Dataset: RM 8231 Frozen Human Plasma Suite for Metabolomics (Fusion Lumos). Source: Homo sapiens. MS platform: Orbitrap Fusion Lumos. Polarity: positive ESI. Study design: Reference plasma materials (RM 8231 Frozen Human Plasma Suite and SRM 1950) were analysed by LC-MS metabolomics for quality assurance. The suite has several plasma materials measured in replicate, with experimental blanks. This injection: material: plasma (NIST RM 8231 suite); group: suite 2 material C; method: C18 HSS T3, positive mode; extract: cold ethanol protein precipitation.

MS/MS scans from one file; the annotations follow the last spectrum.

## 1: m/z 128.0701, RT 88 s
53.0382 : 8 <C4H5+ loss of C2H5NO2>; 54.0334 : 7 <C3H4N+ loss of C3H6O2>; 55.0175 : 6 <C3H3O+ loss of C3H7NO>; 55.0539 : 36 <C4H7+ loss of C2H3NO2>; 56.0491 : 21 <C3H6N+ loss of C3H4O2>; 57.0443 : 8
58.0647 : 6 <C3H8N+ loss of C3H2O2>; 58.9945 : 5; 65.0380 : 5 <C5H5+ loss of CH5NO2>; 67.0411 : 20; 68.0490 : 4 <C4H6N+ loss of C2H4O2>; 70.0646 : 96 <C4H8N+ loss of C2H2O2>
80.0488 : 10 <C5H6N+ loss of CH4O2>; 82.0645 : 100 <C5H8N+ loss of CH2O2>; 83.0723 : 5; 84.0801 : 5 <C5H10N+ loss of CO2>; 86.0593 : 6 <C4H8NO+ loss of C2H2O>; 100.0208 : 7
100.0750 : 74 <C5H10NO+ loss of CO>; 110.0593 : 11 <C6H8NO+ loss of H2O>; 128.0700 : 46 <C6H10NO2+ (precursor)>
## 2: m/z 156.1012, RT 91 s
55.0539 : 5 <C4H7+ loss of C4H7NO2>; 56.0491 : 6 <C3H6N+ loss of C5H8O2>; 56.9644 : 47; 67.0538 : 4 <C5H7+ loss of C3H7NO2>; 68.0489 : 9 <C4H6N+ loss of C4H8O2>; 69.0330 : 25 <C4H5O+ loss of C4H9NO>
70.0646 : 60 <C4H8N+ loss of C4H6O2>; 82.0646 : 12 <C5H8N+ loss of C3H6O2>; 83.0597 : 14; 84.0438 : 5 <C4H6NO+ loss of C4H8O>; 84.0800 : 5 <C5H10N+ loss of C3H4O2>; 86.0595 : 5 <C4H8NO+ loss of C4H6O>
87.0434 : 19 <C4H7O2+ loss of C4H7N>; 93.0442 : 8; 95.0597 : 4; 96.0438 : 4 <C5H6NO+ loss of C3H8O>; 96.0802 : 4 <C6H10N+ loss of C2H4O2>; 100.0752 : 4 <C5H10NO+ loss of C3H4O>
110.0595 : 11 <C6H8NO+ loss of C2H6O>; 110.0706 : 51; 110.0957 : 18 <C7H12N+ loss of CH2O2>; 114.0542 : 7 <C5H8NO2+ loss of C3H6>; 120.0802 : 8 <C8H10N+ loss of 2 H2O>; 126.0907 : 7 <C7H12NO+ loss of CH2O>
128.0701 : 11 <C6H10NO2+ loss of C2H4>; 138.0907 : 58 <C8H12NO+ loss of H2O>; 141.0695 : 4; 156.1014 : 100 <C8H14NO2+ (precursor)>
## 3: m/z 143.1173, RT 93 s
55.0174 : 7 <C3H3O+ loss of C4H12N2>; 55.0539 : 6 <C4H7+ loss of C3H8N2O>; 69.0329 : 18 <C4H5O+ loss of C3H10N2>; 70.0646 : 9 <C4H8N+ loss of C3H7NO>; 74.0594 : 8 <C3H8NO+ loss of C4H7N>; 84.0801 : 100 <C5H10N+ loss of C2H5NO>
97.0276 : 5; 98.0831 : 6; 114.0905 : 8 <C6H12NO+ loss of CH3N>; 125.0224 : 5; 125.1064 : 4 <C7H13N2+ loss of H2O>; 128.0613 : 4
143.1170 : 60 <C7H15N2O+ (precursor)>
## 4: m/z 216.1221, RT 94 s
56.0491 : 7 <C3H6N+ loss of C7H12O4>; 56.9644 : 5; 67.0537 : 7 <C5H7+ loss of C5H11NO4>; 70.0646 : 12 <C4H8N+ loss of C6H10O4>; 71.0486 : 7 <C4H7O+ loss of C6H11NO3>; 71.0598 : 14
74.0594 : 42 <C3H8NO+ loss of C7H10O3>; 87.0546 : 12; 95.0484 : 7 <C6H7O+ loss of C4H11NO3>; 109.0390 : 5; 115.0495 : 4; 126.0906 : 21 <C7H12NO+ loss of C3H6O3>
127.0734 : 10; 138.0905 : 16 <C8H12NO+ loss of C2H6O3>; 140.0811 : 62; 152.0811 : 4; 156.1010 : 5 <C8H14NO2+ loss of C2H4O2>; 170.0927 : 5
180.1012 : 23 <C10H14NO2+ loss of 2 H2O>; 186.0866 : 99; 188.1027 : 6; 198.0868 : 12 <C10H14O4+•>; 198.1118 : 25 <C10H16NO3+ loss of H2O>; 216.1224 : 100 <C10H18NO4+ (precursor)>
## 5: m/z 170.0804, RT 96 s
55.0538 : 10 <C4H7+ loss of C4H5NO3>; 55.9342 : 8; 56.0492 : 7 <C3H6N+ loss of C5H6O3>; 65.0382 : 7 <C5H5+ loss of C3H7NO3>; 68.0488 : 10 <C4H6N+ loss of C4H6O3>; 70.0645 : 14 <C4H8N+ loss of C4H4O3>
80.0490 : 8 <C5H6N+ loss of C3H6O3>; 82.0645 : 11 <C5H8N+ loss of C3H4O3>; 92.0488 : 52 <C6H6N+ loss of C2H6O3>; 93.0566 : 100 <C6H7N+•>; 94.0645 : 7 <C6H8N+ loss of C2H4O3>; 96.0435 : 13 <C5H6NO+ loss of C3H6O2>
96.0673 : 12; 96.0799 : 15 <C6H10N+ loss of C2H2O3>; 98.0597 : 8 <C5H8NO+ loss of C3H4O2>; 106.0647 : 6 <C7H8N+ loss of CH2O2 + H2O>; 108.0437 : 6 <C6H6NO+ loss of C2H6O2>; 109.0756 : 9
110.0594 : 10 <C6H8NO+ loss of C2H4O2>; 110.0958 : 6; 124.0749 : 23 <C7H10NO+ loss of CH2O2>; 124.0860 : 10; 126.0540 : 6 <C6H8NO2+ loss of C2H4O>; 134.0594 : 10 <C8H8NO+ loss of 2 H2O>
142.0856 : 14 <C7H12NO2+ loss of CO>; 152.0699 : 20 <C8H10NO2+ loss of H2O>; 153.0688 : 7; 170.0801 : 36 <C8H12NO3+ (precursor)>
## 6: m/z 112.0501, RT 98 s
52.0178 : 4 <C3H2N+ loss of CH4N2O>; 56.0491 : 13; 67.0285 : 6 <C3H3N2+ loss of CH3NO>; 67.0537 : 5; 68.0125 : 9 <C3H2NO+ loss of CH4N2>; 68.0489 : 5
69.0441 : 20 <C3H5N2+ loss of HNCO>; 70.0646 : 3; 84.0437 : 5; 84.0801 : 9; 94.0392 : 11 <C4H4N3+ loss of H2O>; 94.0644 : 3
95.0232 : 66 <C4H3N2O+ loss of NH3>; 112.0497 : 100 <C4H6N3O+ (precursor)>
## 7: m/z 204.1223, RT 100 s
60.0804 : 22 <C3H10N+ loss of C6H8O4>; 61.0837 : 5; 85.0278 : 100 <C4H5O2+ loss of C5H13NO2>; 86.0312 : 47; 87.0322 : 70; 147.0536 : 8
## 8: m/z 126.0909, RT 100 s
53.0382 : 9 <C4H5+ loss of C3H7NO>; 55.0412 : 5; 55.0538 : 6 <C4H7+ loss of C3H5NO>; 56.0490 : 20 <C3H6N+ loss of C4H6O>; 69.0567 : 7; 70.0645 : 6 <C4H8N+ loss of C3H4O>
80.0488 : 42 <C5H6N+ loss of C2H6O>; 82.0644 : 4 <C5H8N+ loss of C2H4O>; 83.0723 : 15; 84.0437 : 6 <C4H6NO+ loss of C3H6>; 84.0801 : 100 <C5H10N+ loss of C2H2O>; 108.0436 : 13
126.0904 : 23 <C7H12NO+ (precursor)>
## 9: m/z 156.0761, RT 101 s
56.9644 : 12; 69.0442 : 100 <C3H5N2+ loss of C3H5NO2>; 70.0282 : 12 <C3H4NO+ loss of C3H6N2O>; 81.0441 : 16 <C4H5N2+ from *Cn1cccn1>; 82.0645 : 4; 83.0597 : 22 <C4H7N2+ from *Cn1cccn1>
88.0386 : 75 <C3H6NO2+ loss of C3H4N2>; 93.0439 : 5; 110.0705 : 60 <C5H8N3+ loss of CH2O2>; 156.0777 : 4
## 10: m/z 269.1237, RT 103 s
72.0438 : 11 <C3H6NO+ loss of C8H11N3O3>; 110.0705 : 100 <C5H8N3+ histidine immonium>; 114.0542 : 11 <C5H8NO2+ from *C(=O)CCNC(C)=O>; 156.0759 : 44 <C6H10N3O2+ from *NC(Cc1cnc[nH]1)C(=O)O>
## 11: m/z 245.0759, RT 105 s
55.0177 : 5 <C3H3O+ loss of C6H10N2O5>; 68.0492 : 4; 82.0284 : 11 <C4H4NO+ loss of C5H9NO5>; 84.0440 : 6 <C4H6NO+ loss of C5H7NO5>; 92.0491 : 6 <C6H6N+ loss of C3H7NO6>; 96.0440 : 7 <C5H6NO+ loss of C4H7NO5>
100.0389 : 19 <C4H6NO2+ loss of C5H7NO4>; 112.0389 : 6 <C5H6NO2+ loss of C4H7NO4>; 120.0440 : 15 <C7H6NO+ loss of C2H7NO5>; 125.0341 : 100 <C5H5N2O2+ loss of C4H8O4>; 139.0498 : 12 <C6H7N2O2+ loss of C3H6O4>; 148.0389 : 21 <C8H6NO2+ loss of CH7NO4>
151.0497 : 11 <C7H7N2O2+ loss of C2H6O4>; 153.0654 : 4 <C7H9N2O2+ loss of C2H4O4>; 155.0446 : 62 <C6H7N2O3+ loss of C3H6O3>; 163.0497 : 35 <C8H7N2O2+ loss of CH6O4>; 166.0494 : 12 <C8H8NO3+ loss of CH5NO3>; 167.0446 : 37 <C7H7N2O3+ loss of C2H6O3>
179.0446 : 26 <C8H7N2O3+ loss of CH6O3>; 191.0446 : 68 <C9H7N2O3+ loss of 3 H2O>; 209.0552 : 34 <C9H9N2O4+ loss of 2 H2O>
## 12: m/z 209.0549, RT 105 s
54.0337 : 9 <C3H4N+ loss of C6H5NO4>; 55.0177 : 10 <C3H3O+ loss of C6H6N2O3>; 65.0383 : 5 <C5H5+ loss of C4H4N2O4>; 68.0492 : 4 <C4H6N+ loss of C5H3NO4>; 82.0284 : 25 <C4H4NO+ loss of C5H5NO3>; 82.0648 : 5
92.0491 : 17 <C6H6N+ loss of C3H3NO4>; 96.0440 : 12 <C5H6NO+ loss of C4H3NO3>; 100.0389 : 44 <C4H6NO2+ loss of C5H3NO2>; 110.0595 : 7 <C6H8NO+ loss of C3HNO3>; 114.0545 : 4; 120.0439 : 21 <C7H6NO+ loss of C2H3NO3>
125.0341 : 100 <C5H5N2O2+ loss of C4H4O2>; 138.0545 : 6 <C7H8NO2+ loss of C2HNO2>; 139.0497 : 15 <C6H7N2O2+ loss of C3H2O2>; 148.0388 : 23 <C8H6NO2+ loss of CH3NO2>; 153.0653 : 5 <C7H9N2O2+ loss of C2O2>; 163.0496 : 51 <C8H7N2O2+ loss of CH2O2>
166.0493 : 12 <C8H8NO3+ loss of HNCO>; 167.0446 : 34 <C7H7N2O3+ loss of C2H2O>; 191.0445 : 54 <C9H7N2O3+ loss of H2O>; 209.0551 : 23 <C9H9N2O4+ (precursor)>
## 13: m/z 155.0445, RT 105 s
54.0334 : 8 <C3H4N+ loss of C3H3NO3>; 55.0175 : 15 <C3H3O+ loss of C3H4N2O2>; 55.0413 : 6; 56.0491 : 53 <C3H6N+ loss of C3HNO3>; 56.9644 : 33; 57.0331 : 8 <C3H5O+ loss of C3H2N2O2>
67.0174 : 6 <C4H3O+ loss of C2H4N2O2>; 68.0490 : 90 <C4H6N+ loss of C2HNO3>; 69.0330 : 16 <C4H5O+ loss of C2H2N2O2>; 69.9918 : 6 <C2NO2+ loss of C4H7NO>; 82.0282 : 11 <C4H4NO+ loss of C2H3NO2>; 84.0438 : 100 <C4H6NO+ loss of C2HNO2>
92.0118 : 13; 94.0281 : 8 <C5H4NO+ loss of CH3NO2>; 95.0597 : 37; 100.9904 : 8; 101.0171 : 4; 109.0753 : 5
110.0230 : 18 <C5H4NO2+ loss of CH3NO>; 110.9748 : 6; 112.0387 : 29 <C5H6NO2+ loss of HNCO>; 126.0418 : 10 <C5H6N2O2+•>; 127.0496 : 9 <C5H7N2O2+ loss of CO>; 128.0337 : 6 <C5H6NO3+ loss of HCN>
128.9853 : 11; 137.0704 : 13; 146.9959 : 10; 155.0445 : 63 <C6H7N2O3+ (precursor)>
## 14: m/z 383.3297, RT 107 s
57.0694 : 10 <C4H9+>; 67.0538 : 3 <C5H7+>; 69.0694 : 5 <C5H9+>; 71.0851 : 6 <C5H11+>; 81.0692 : 38 <C6H9+>; 83.0849 : 6 <C6H11+>
93.0695 : 6 <C7H9+>; 95.0846 : 14 <C7H11+>; 107.0483 : 8 <C7H7O+>; 107.0850 : 4 <C8H11+>; 109.1001 : 7 <C8H13+>; 135.1159 : 7 <C10H15+>
147.1161 : 3 <C11H15+>; 157.1002 : 7 <C12H13+>; 159.1154 : 4 <C12H15+>; 161.0958 : 5 <C11H13O+>; 163.1475 : 3 <C12H19+>; 171.1171 : 3
175.1113 : 5 <C12H15O+>; 194.8994 : 3; 203.0519 : 6; 229.1583 : 3; 235.1657 : 3; 246.0982 : 3
247.2425 : 7; 327.0789 : 6; 365.3229 : 3; 383.3297 : 100 <C27H43O+ (precursor)>
## 15: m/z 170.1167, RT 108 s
55.0539 : 2 <C4H7+ loss of C5H9NO2>; 56.9644 : 2; 65.0382 : 2 <C5H5+ loss of C4H11NO2>; 68.0489 : 2 <C4H6N+ loss of C5H10O2>; 70.0645 : 7 <C4H8N+ loss of C5H8O2>; 79.0536 : 2 <C6H7+ loss of C3H9NO2>
80.0487 : 2 <C5H6N+ loss of C4H10O2>; 82.0644 : 2 <C5H8N+ loss of C4H8O2>; 84.0801 : 8 <C5H10N+ loss of C4H6O2>; 92.0488 : 12 <C6H6N+ loss of C3H10O2>; 93.0565 : 22 <C6H7N+•>; 94.0646 : 2 <C6H8N+ loss of C3H8O2>
96.0439 : 2 <C5H6NO+ loss of C4H10O>; 96.0675 : 2; 96.0802 : 2 <C6H10N+ loss of C3H6O2>; 98.0593 : 2 <C5H8NO+ loss of C4H8O>; 100.0750 : 6 <C5H10NO+ loss of C4H6O>; 110.0593 : 3 <C6H8NO+ loss of C3H8O>
110.0956 : 7 <C7H12N+ loss of C2H4O2>; 124.0748 : 5 <C7H10NO+ loss of C2H6O>; 124.1114 : 4 <C8H14N+ loss of CH2O2>; 128.0699 : 9 <C6H10NO2+ loss of C3H6>; 134.0593 : 2; 142.0854 : 4 <C7H12NO2+ loss of C2H4>
142.1216 : 3 <C8H16NO+ loss of CO>; 152.0698 : 2; 153.0689 : 2; 170.1166 : 100 <C9H16NO2+ (precursor)>
## 16: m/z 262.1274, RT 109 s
55.0539 : 12 <C4H7+>; 57.0332 : 7 <C3H5O+>; 59.0362 : 6; 69.0330 : 17 <C4H5O+ loss of C7H15NO5>; 72.0803 : 91 <C4H10N+ loss of C7H10O6>; 84.0802 : 56 <C5H10N+ loss of C6H10O6>
85.0278 : 17 <C4H5O2+ loss of C7H15NO4>; 86.0959 : 10 <C5H12N+ loss of C6H8O6>; 87.0309 : 25; 97.0277 : 21 <C5H5O2+ loss of C6H15NO4>; 99.0433 : 6 <C5H7O2+ loss of C6H13NO4>; 102.0907 : 17 <C5H12NO+ loss of C6H8O5>
112.0386 : 21 <C5H6NO2+ loss of C6H14O4>; 114.0906 : 18 <C6H12NO+ loss of C5H8O5>; 118.0856 : 23 <C5H12NO2+ loss of C6H8O4>; 126.0908 : 8 <C7H12NO+ loss of C4H8O5>; 127.0383 : 17 <C6H7O3+ loss of C5H13NO3>; 130.0855 : 21 <C6H12NO2+ loss of C5H8O4>
143.0570 : 14; 150.0905 : 9 <C9H12NO+ loss of C2H8O5>; 154.0853 : 6 <C8H12NO2+ loss of C3H8O4>; 161.0675 : 16; 180.1011 : 6 <C10H14NO2+ loss of CH6O4>; 196.0959 : 9 <C10H14NO3+ loss of CH6O3>
198.1117 : 44 <C10H16NO3+ loss of CH2O2 + H2O>; 216.1223 : 100 <C10H18NO4+ loss of CH2O2>; 244.1172 : 42 <C11H18NO5+ loss of H2O>; 262.1280 : 19 <C11H20NO6+ (precursor)>
## 17: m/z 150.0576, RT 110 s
56.0491 : 100 <C3H6N+ loss of C2H6O2S>; 61.0102 : 9 <C2H5S+ loss of C3H7NO2>; 63.0059 : 78; 74.0230 : 7 <C2H4NO2+ loss of C3H8S>; 74.0594 : 4 <C3H8NO+ loss of C2H4OS>; 89.0214 : 9
102.0542 : 7 <C4H8NO2+ loss of CH4S>; 106.0479 : 15; 135.0267 : 9
## 18: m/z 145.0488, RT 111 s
53.0382 : 42 <C4H5+ loss of C2H4O4>; 55.0175 : 31 <C3H3O+ loss of C3H6O3>; 56.9644 : 19; 57.0331 : 20 <C3H5O+ loss of C3H4O3>; 69.0329 : 9 <C4H5O+ loss of C2H4O3>; 71.0122 : 9 <C3H3O2+ loss of C3H6O2>
71.0486 : 59 <C4H7O+ loss of C2H2O3>; 81.0329 : 18 <C5H5O+ loss of CH2O2 + H2O>; 83.0121 : 32 <C4H3O2+ loss of C2H6O2>; 84.9590 : 27; 85.0277 : 15 <C4H5O2+ loss of C2H4O2>; 99.0433 : 100 <C5H7O2+ loss of CH2O2>
101.0226 : 7 <C4H5O3+ loss of C2H4O>; 102.9696 : 5; 127.0381 : 16 <C6H7O3+ loss of H2O>; 130.9810 : 5; 135.0070 : 4; 145.0487 : 7 <C6H9O4+ (precursor)>
## 19: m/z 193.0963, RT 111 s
58.0649 : 8 <C3H8N+ loss of C7H5NO2>; 80.0490 : 76 <C5H6N+ from *c1cccnc1>; 86.0596 : 9 <C4H8NO+ loss of C6H5NO>; 106.0646 : 7 <C7H8N+ loss of C3H5NO2>; 118.0646 : 7 <C8H8N+ loss of C2H5NO2>; 134.0594 : 41 <C8H8NO+ loss of C2H5NO>
136.0387 : 3 <C7H6NO2+ loss of C3H7N>; 149.0703 : 7 <C8H9N2O+ loss of C2H4O>; 193.0965 : 100 <C10H13N2O2+ (precursor)>
## 20: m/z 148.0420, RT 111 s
58.9946 : 100 <C2H3S+ loss of C3H7NO2>; 76.0210 : 11 <C2H6NS+ loss of C3H4O2>; 85.0100 : 48 <C4H5S+ loss of CH5NO2>; 86.9893 : 25 <C3H3OS+ loss of C2H7NO>; 102.0365 : 12 <C4H8NS+ loss of CH2O2>; 104.9998 : 10 <C3H5O2S+ loss of C2H5N>
131.0154 : 9 <C5H7O2S+ loss of NH3>
## 21: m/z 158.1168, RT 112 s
55.0539 : 6 <C4H7+ loss of C4H9NO2>; 56.0491 : 7 <C3H6N+ loss of C5H10O2>; 57.0695 : 16 <C4H9+ loss of C4H7NO2>; 58.0647 : 100 <C3H8N+ loss of C5H8O2>; 67.0537 : 5 <C5H7+ loss of C3H9NO2>; 68.0489 : 4 <C4H6N+ loss of C4H10O2>
70.0646 : 18 <C4H8N+ loss of C4H8O2>; 81.0694 : 7 <C6H9+ loss of C2H7NO2>; 84.0438 : 49 <C4H6NO+ loss of C4H10O>; 84.0802 : 17 <C5H10N+ loss of C3H6O2>; 85.0642 : 13 <C5H9O+ loss of C3H7NO>; 98.0595 : 12 <C5H8NO+ loss of C3H8O>
98.0957 : 9 <C6H12N+ loss of C2H4O2>; 102.0907 : 7 <C5H12NO+ loss of C3H4O>; 112.0209 : 4; 112.0750 : 18 <C6H10NO+ loss of C2H6O>; 112.0861 : 8; 112.1114 : 10 <C7H14N+ loss of CH2O2>
123.1161 : 8; 130.0494 : 8; 158.1171 : 23 <C8H16NO2+ (precursor)>
## 22: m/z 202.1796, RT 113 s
57.0694 : 9 <C4H9+ loss of C7H15NO2>; 62.0595 : 48 <C2H8NO+ loss of C9H16O>; 70.0645 : 13; 71.0486 : 4; 71.0598 : 10; 81.0692 : 6 <C6H9+ loss of C5H15NO2>
84.0801 : 9 <C5H10N+ tetrahydropyridinium (piperidine type)>; 84.9591 : 4; 85.0641 : 16 <C5H9O+ loss of C6H15NO>; 102.0906 : 100 <C5H12NO+ loss of C6H12O>; 123.1161 : 5 <C9H15+ loss of C2H9NO2>; 202.1794 : 51 <C11H24NO2+ (precursor)>

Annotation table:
1 (128.0701): Composition C6H10NO2+; not identified further.
2 (156.1012): Composition C8H14NO2+; not identified further. (p = 0.99)
3 (143.1173): Composition C7H15N2O+; not identified further. (p = 0.99)
4 (216.1221): Composition C10H18NO4+; not identified further.
5 (170.0804): Composition C8H12NO3+; not identified further. (p = 0.99).
Candidates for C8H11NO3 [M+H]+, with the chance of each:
- pyridoxine, Cc1ncc(CO)c(CO)c1O, p=0.12
- 2-hydroxy-1-[1-(2-hydroxyethyl)pyrrol-2-yl]ethanone, O=C(CO)c1cccn1CCO, p=0.06
- 7-(hydroxymethyl)-2,3-dihydro-1H-pyrrolizine-1,2-diol, OCc1ccn2c1C(O)C(O)C2, p=0.04
- other, p=0.78
6 (112.0501): C4H5N3O, [M+H]+: Cytosine or an isomer (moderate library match). N=c1ccnc(O)[nH]1
7 (204.1223): Composition C9H18NO4+; not identified further.
8 (126.0909): Composition C7H12NO+; not identified further.
9 (156.0761): Putatively 3-(1-Pyrazolyl)-alanine (C6H9N3O2, [M+H]+): OC(=O)C(N)Cn1cccn1 Possibly an in-source product of 10.
10 (269.1237): Level 2: N-Acetyl-L-carnosine | C11H16N4O4 | [M+H]+ | CC(=O)NCCC(=O)NC(Cc1cnc[nH]1)C(=O)O
11 (245.0759): [M+H]+, C9H12N2O6, O=c1[nH]cc(C2OC(CO)C(O)C2O)c(=O)[nH]1, Pseudouridine [level 2]
12 (209.0549): Composition C9H9N2O4+; not identified further. (p = 0.97)
13 (155.0445): Composition C6H7N2O3+; not identified further. (p = 1.00)
14 (383.3297): Composition C27H43O+; not identified further.
Candidates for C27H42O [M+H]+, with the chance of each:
- 3,5-cholestadien-7-one, CC(C)CCCC(C)C1CCC2C3C(=O)C=C4C=CCCC4(C)C3CCC12C, p=0.30
- CC(C)CCCC(C)C1CCC2C3=CC=C4CC(=O)CCC4(C)C3CCC21C, p=0.13
- CC(C)CCCC(C)C1CCC2C3C(C=O)=C4C=CCCC4(C)C3CCC12C, p=0.09
- CC(C)CCCC(C)C1CCC2C3=CC(=O)C45CC4CCC5(C)C3CCC21C, p=0.03
- other, p=0.45
15 (170.1167): Composition C9H16NO2+; not identified further.
16 (262.1274): Composition C11H20NO6+; not identified further. (p = 1.00).
Candidates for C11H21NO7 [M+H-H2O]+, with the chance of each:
- N-(1-Deoxy-1-fructosyl)valine, CC(C)C(NCC1(O)OC(CO)C(O)C1O)C(=O)O, p=0.16
- CC(C)C(NCC(=O)C(O)C(O)C(O)CO)C(=O)O, p=0.10
- N-(1-deoxy-fructopyranos-1-yl)-valine betaine, CC(C)C(NCC1(O)OCC(O)C(O)C1O)C(=O)O, p=0.04
- other, p=0.70
17 (150.0576): C5H11NO2S, seen as [M+H]+; assigned to Methionine, CSCCC(N)C(=O)O.
Candidates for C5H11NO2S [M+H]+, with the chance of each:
- Methionine, CSCCC(N)C(=O)O, p=0.91
- other, p=0.09
18 (145.0488): Composition C6H9O4+; not identified further.
19 (193.0963): [M+H]+, C10H12N2O2, CN1C(=O)C(O)CC1c1cccnc1, 3-Hydroxycotinine [level 2]
20 (148.0420): Composition C5H10NO2S+; not identified further.
21 (158.1168): Tentative composition C8H16NO2+.
22 (202.1796): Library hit: 4-Hydroxy-1-(2-hydroxyethyl)-2,2,6,6-tetramethylpiperidine; C11H23NO2; [M+H]+; CC1(C)CC(O)CC(C)(C)N1CCO.
